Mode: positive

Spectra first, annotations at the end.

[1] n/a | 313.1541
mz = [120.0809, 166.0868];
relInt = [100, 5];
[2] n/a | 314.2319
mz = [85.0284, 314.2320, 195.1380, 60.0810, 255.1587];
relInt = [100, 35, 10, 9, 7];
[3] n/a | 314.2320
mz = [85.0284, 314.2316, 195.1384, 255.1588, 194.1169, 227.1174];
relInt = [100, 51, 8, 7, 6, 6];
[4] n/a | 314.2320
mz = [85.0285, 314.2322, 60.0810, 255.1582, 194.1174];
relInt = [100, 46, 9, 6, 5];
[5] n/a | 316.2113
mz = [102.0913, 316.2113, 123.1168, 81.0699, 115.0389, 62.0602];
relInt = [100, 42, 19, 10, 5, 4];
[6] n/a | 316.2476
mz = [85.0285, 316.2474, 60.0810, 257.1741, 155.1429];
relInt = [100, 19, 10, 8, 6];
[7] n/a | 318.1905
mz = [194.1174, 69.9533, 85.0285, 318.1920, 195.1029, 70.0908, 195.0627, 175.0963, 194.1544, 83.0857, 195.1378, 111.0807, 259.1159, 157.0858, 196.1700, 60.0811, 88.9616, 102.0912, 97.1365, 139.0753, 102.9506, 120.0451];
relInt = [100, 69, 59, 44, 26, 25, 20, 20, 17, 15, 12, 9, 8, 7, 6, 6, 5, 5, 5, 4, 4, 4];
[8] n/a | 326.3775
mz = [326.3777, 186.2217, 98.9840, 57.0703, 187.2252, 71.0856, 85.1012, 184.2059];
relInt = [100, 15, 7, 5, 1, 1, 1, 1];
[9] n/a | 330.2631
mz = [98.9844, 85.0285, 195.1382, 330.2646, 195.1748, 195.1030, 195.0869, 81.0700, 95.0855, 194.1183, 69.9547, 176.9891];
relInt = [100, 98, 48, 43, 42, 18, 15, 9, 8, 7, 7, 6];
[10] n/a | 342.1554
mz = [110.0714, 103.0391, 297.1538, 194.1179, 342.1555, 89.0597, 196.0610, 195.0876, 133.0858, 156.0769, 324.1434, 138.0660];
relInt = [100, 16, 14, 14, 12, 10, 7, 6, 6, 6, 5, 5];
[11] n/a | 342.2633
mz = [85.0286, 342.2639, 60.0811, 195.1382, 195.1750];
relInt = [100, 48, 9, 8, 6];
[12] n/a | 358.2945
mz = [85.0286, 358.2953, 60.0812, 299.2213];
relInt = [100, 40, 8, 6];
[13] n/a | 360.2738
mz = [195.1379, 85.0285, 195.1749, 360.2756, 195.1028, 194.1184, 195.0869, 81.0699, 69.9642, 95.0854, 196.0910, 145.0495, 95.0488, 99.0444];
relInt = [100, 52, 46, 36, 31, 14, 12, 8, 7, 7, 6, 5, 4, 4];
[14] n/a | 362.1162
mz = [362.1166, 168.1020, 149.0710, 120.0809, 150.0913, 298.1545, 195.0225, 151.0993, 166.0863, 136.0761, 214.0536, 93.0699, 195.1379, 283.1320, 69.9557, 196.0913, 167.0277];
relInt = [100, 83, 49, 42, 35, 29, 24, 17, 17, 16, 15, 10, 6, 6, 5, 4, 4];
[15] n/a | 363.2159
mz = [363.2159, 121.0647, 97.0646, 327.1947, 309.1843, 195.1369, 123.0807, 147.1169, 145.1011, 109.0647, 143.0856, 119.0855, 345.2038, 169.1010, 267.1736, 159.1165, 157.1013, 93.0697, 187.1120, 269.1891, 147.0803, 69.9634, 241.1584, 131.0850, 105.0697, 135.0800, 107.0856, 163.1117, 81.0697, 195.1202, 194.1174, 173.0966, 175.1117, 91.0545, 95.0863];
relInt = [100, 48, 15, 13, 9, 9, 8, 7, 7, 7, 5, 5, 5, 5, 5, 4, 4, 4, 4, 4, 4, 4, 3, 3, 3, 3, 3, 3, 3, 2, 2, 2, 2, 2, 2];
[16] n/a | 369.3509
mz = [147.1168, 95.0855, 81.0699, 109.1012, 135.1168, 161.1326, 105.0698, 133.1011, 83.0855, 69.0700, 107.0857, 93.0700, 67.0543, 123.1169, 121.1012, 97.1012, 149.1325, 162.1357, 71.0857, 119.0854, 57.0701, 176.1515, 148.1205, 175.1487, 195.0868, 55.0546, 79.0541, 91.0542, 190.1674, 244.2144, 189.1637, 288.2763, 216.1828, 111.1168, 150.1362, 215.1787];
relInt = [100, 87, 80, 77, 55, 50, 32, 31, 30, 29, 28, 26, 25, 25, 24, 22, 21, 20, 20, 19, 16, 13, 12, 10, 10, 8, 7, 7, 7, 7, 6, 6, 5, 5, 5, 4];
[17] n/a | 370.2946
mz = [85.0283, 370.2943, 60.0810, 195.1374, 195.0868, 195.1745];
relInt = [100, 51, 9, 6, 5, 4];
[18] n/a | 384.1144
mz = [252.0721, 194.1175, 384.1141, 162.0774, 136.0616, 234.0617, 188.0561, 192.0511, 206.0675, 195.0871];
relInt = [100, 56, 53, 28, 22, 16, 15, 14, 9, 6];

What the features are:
1 (313.1541): [M+H]+ of C18H20N2O3: Phe-Phe, NC(Cc1ccccc1)C(=O)NC(Cc1ccccc1)C(=O)O, or an isomer much like it.
Chance of each structure for C18H20N2O3 [M+H]+: Phe-Phe, NC(Cc1ccccc1)C(=O)NC(Cc1ccccc1)C(=O)O, p=0.96; other, p=0.04
Peaks: m/z 166.0868 C9H12NO2+; m/z 120.0809 C8H10N+
2 (314.2319): Lipid: CAR 10:1 (C17H31NO4, [M+H]+).
Peaks: m/z 314.2320 C17H32NO4+ (precursor); m/z 255.1587 C14H23O4+ (C3H9N lost); m/z 195.1380 C12H19O2+; m/z 85.0284 C4H5O2+; m/z 60.0810 C3H10N+
3 (314.2320): Level 3: CAR 10:1 | C17H31NO4 | [M+H]+.
Peaks: m/z 314.2316 C17H32NO4+ (precursor); m/z 255.1588 C14H23O4+ (C3H9N lost); m/z 195.1384 C12H19O2+; m/z 85.0284 C4H5O2+
4 (314.2320): CAR 10:1, C17H32NO4, [M]+ (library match). The chain is known only by its carbons and double bonds.
Peaks: m/z 314.2322 C17H32NO4+ (precursor); m/z 255.1582 C14H23O4+ (C3H9N lost); m/z 85.0285 C4H5O2+; m/z 60.0810 C3H10N+
5 (316.2113): Likely formula C16H29NO5 ([M+H]+, ion C16H30NO5+).
Chance of each structure for C16H29NO5 [M+H]+: COC(=O)CCC(=O)OCCN1C(C)(C)CC(O)CC1(C)C, p=0.11; CC1(C)CC(OC(=O)CCCC(=O)O)CC(C)(C)N1CCO (in silico), p=0.03; COC(=O)CCC(=O)OC1CC(C)(C)N(CCO)C(C)(C)C1 (in silico), p=0.03; other, p=0.83
Peaks: m/z 316.2113 C16H30NO5+ (precursor); m/z 123.1168 C9H15+; m/z 115.0389 C5H7O3+; m/z 102.0913 C5H12NO+; m/z 81.0699 C6H9+; m/z 62.0602 C2H8NO+
6 (316.2476): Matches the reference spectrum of CAR 10:0: C17H33NO4, ion [M+H]+. The spectrum gives chain length, not branching or attachment site.
Peaks: m/z 316.2474 C17H34NO4+ (precursor); m/z 257.1741 C14H25O4+ (C3H9N lost); m/z 155.1429 C10H19O+; m/z 85.0285 C4H5O2+; m/z 60.0810 C3H10N+
7 (318.1905): Level 3: CAR 8:1;O2 | C15H27NO6 | [M+H]+.
Peaks: m/z 318.1920 C15H28NO6+ (precursor); m/z 196.1700 C12H22NO+; m/z 195.1378 C12H19O2+; m/z 194.1544 C12H20NO+; m/z 175.0963 C8H15O4+; m/z 157.0858 C8H13O3+; m/z 139.0753 C8H11O2+; m/z 120.0451 C7H6NO+; m/z 111.0807 C7H11O+; m/z 102.0912 C5H12NO+; m/z 85.0285 C4H5O2+; m/z 83.0857 C6H11+; m/z 60.0811 C3H10N+
8 (326.3775): [M]+ of C22H48N: Didecyl-dimethylammonium, CCCCCCCCCC[N+](C)(C)CCCCCCCCCC, or an isomer much like it.
Chance of each structure for C22H48N [M]+: Didecyl-dimethylammonium, CCCCCCCCCC[N+](C)(C)CCCCCCCCCC, p=0.96; other, p=0.04
Peaks: m/z 326.3777 C22H48N+ (precursor); m/z 186.2217 C12H28N+; m/z 184.2059 C12H26N+; m/z 85.1012 C6H13+; m/z 71.0856 C5H11+; m/z 57.0703 C4H9+
9 (330.2631): Lipid: CAR 11:0 (C18H35NO4, [M+H]+). Branching and the place of the chain on the backbone are not determined.
Peaks: m/z 330.2646 C18H36NO4+ (precursor); m/z 195.1748 C13H23O+; m/z 95.0855 C7H11+; m/z 85.0285 C4H5O2+; m/z 81.0700 C6H9+
10 (342.1554): [M+H]+ of C17H19N5O3. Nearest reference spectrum His Trp from METLIN, c1[nH]c2ccccc2c1CC(NC(=O)C(N)Cc1c[nH]cn1)C(=O)O; the fit is partial, so an isomer is as likely.
Peaks: m/z 342.1555 C17H20N5O3+ (precursor); m/z 195.0876 C8H11N4O2+; m/z 156.0769 C6H10N3O2+; m/z 138.0660 C6H8N3O+; m/z 110.0714 C5H8N3+
11 (342.2633): Fragments are those of a acylcarnitine. Mass fits CAR 12:1, C19H35NO4, as [M+H]+. Double-bond position and branching are not determined.
Peaks: m/z 342.2639 C19H36NO4+ (precursor); m/z 195.1750 C13H23O+; m/z 195.1382 C12H19O2+; m/z 85.0286 C4H5O2+; m/z 60.0811 C3H10N+
12 (358.2945): Level 3: CAR 13:0 | C20H39NO4 | [M+H]+.
Peaks: m/z 358.2953 C20H40NO4+ (precursor); m/z 299.2213 C17H31O4+ (C3H9N lost); m/z 85.0286 C4H5O2+; m/z 60.0812 C3H10N+
13 (360.2738): acylcarnitine; CAR 12:0;O; C19H37NO5; [M+H]+.
Peaks: m/z 360.2756 C19H38NO5+ (precursor); m/z 195.1749 C13H23O+; m/z 195.1379 C12H19O2+; m/z 194.1184 C11H16NO2+; m/z 145.0495 C6H9O4+; m/z 99.0444 C5H7O2+; m/z 95.0854 C7H11+; m/z 95.0488 C6H7O+; m/z 85.0285 C4H5O2+; m/z 81.0699 C6H9+
14 (362.1162): C17H19N3O4S, [M+H]+: Omeprazole sulfone or an isomer (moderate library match). c1cc(OC)cc2nc(S(=O)(=O)Cc3ncc(C)c(OC)c3C)[nH]c12.
Peaks: m/z 362.1166 C17H20N3O4S+ (precursor); m/z 298.1545 C17H20N3O2+ (O2S lost); m/z 214.0536 C9H12NO3S+; m/z 168.1020 C9H14NO2+; m/z 166.0863 C9H12NO2+; m/z 151.0993 C9H13NO+•; m/z 150.0913 C9H12NO+; m/z 149.0710 C8H9N2O+; m/z 136.0761 C8H10NO+; m/z 120.0809 C8H10N+; m/z 93.0699 C7H9+
15 (363.2159): [M+H]+ of C21H30O5. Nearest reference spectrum Hydrocortisone, CC12CCC(=O)C=C1CCC1C2C(O)CC2(C)C1CCC2(O)C(=O)CO; the fit is partial, so an isomer is as likely.
Peaks: m/z 363.2159 C21H31O5+ (precursor); m/z 327.1947 C21H27O3+ (2 H2O lost); m/z 309.1843 C21H25O2+ (3 H2O lost); m/z 269.1891 C19H25O+ (C2H6O4 lost); m/z 267.1736 C19H23O+ (C2H8O4 lost); m/z 241.1584 C17H21O+; m/z 187.1120 C13H15O+; m/z 175.1117 C12H15O+; m/z 173.0966 C12H13O+; m/z 169.1010 C13H13+; m/z 163.1117 C11H15O+; m/z 159.1165 C12H15+; m/z 157.1013 C12H13+; m/z 147.1169 C11H15+; m/z 147.0803 C10H11O+; m/z 145.1011 C11H13+; m/z 143.0856 C11H11+; m/z 135.0800 C9H11O+; m/z 131.0850 C10H11+; m/z 123.0807 C8H11O+; m/z 121.0647 C8H9O+; m/z 119.0855 C9H11+; m/z 109.0647 C7H9O+; m/z 105.0697 C8H9+; m/z 97.0646 C6H9O+; m/z 93.0697 C7H9+; m/z 81.0697 C6H9+
16 (369.3509): The ion is C27H45+.
Peaks: m/z 215.1787 C16H23+; m/z 189.1637 C14H21+; m/z 175.1487 C13H19+; m/z 161.1326 C12H17+; m/z 149.1325 C11H17+; m/z 147.1168 C11H15+; m/z 135.1168 C10H15+; m/z 133.1011 C10H13+; m/z 123.1169 C9H15+; m/z 121.1012 C9H13+; m/z 119.0854 C9H11+; m/z 111.1168 C8H15+; m/z 109.1012 C8H13+; m/z 107.0857 C8H11+; m/z 105.0698 C8H9+; m/z 97.1012 C7H13+; m/z 95.0855 C7H11+; m/z 93.0700 C7H9+; m/z 91.0542 C7H7+; m/z 83.0855 C6H11+; m/z 81.0699 C6H9+; m/z 79.0541 C6H7+; m/z 71.0857 C5H11+; m/z 69.0700 C5H9+; m/z 67.0543 C5H7+; m/z 57.0701 C4H9+; m/z 55.0546 C4H7+
17 (370.2946): Level 3: CAR 14:1 | C21H39NO4 | [M+H]+.
Peaks: m/z 370.2943 C21H40NO4+ (precursor); m/z 195.1745 C13H23O+; m/z 195.1374 C12H19O2+; m/z 85.0283 C4H5O2+; m/z 60.0810 C3H10N+
18 (384.1144): C14H17N5O8, [M+H]+: S-N6-succinyladenosine or an isomer (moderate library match). O=C(O)CC(Nc1ncnc2c1ncn2C1OC(CO)C(O)C1O)C(=O)O.
Peaks: m/z 384.1141 C14H18N5O8+ (precursor); m/z 206.0675 C8H8N5O2+; m/z 162.0774 C7H8N5+; m/z 136.0616 C5H6N5+
